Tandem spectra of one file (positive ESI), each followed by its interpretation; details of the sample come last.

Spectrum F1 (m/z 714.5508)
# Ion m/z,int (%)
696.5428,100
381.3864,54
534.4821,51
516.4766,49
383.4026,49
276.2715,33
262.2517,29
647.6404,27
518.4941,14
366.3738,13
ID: Ion C40H76NO9+, likely [M+H]+ of C40H75NO9; structure open. Class: Sphingolipids. Elutes at 10.5 min.

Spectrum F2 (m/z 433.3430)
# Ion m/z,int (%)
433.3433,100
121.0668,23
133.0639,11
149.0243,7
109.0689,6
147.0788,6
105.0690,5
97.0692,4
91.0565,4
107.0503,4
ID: Ion formula C29H46NaO+; adduct and structure open. Another ion of the same compound would help confirm this. Elutes at 10.4 min.

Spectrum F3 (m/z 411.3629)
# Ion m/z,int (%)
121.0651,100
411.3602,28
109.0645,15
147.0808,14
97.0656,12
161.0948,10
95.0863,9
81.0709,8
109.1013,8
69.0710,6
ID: Ion formula C29H47O+; adduct and structure open. Elutes at 10.4 min.

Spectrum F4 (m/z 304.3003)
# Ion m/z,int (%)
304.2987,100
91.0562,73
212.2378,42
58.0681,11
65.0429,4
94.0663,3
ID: [M]+ of C21H38N: Benzododecinium, CCCCCCCCCCCC[N+](C)(C)Cc1ccccc1, or an isomer much like it. Class: Benzene and substituted derivatives. Elutes at 10.4 min.
Ranked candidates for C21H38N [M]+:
  Benzododecinium, CCCCCCCCCCCC[N+](C)(C)Cc1ccccc1, p=48%
  none of these, p=52%

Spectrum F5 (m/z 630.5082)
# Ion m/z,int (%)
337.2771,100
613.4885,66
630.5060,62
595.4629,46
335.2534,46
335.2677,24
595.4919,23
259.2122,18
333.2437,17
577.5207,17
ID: Ion formula C39H68NO5+; adduct and structure open. Class: Glycerolipids. Elutes at 10.4 min.

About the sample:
MS platform: TripleTOF 5600
Sample metadata: run type: pooled QC; method: positive mode, TripleTOF 5600
Study: Nitrogen deposition soil samples
Tags: untargeted soil metabolomics
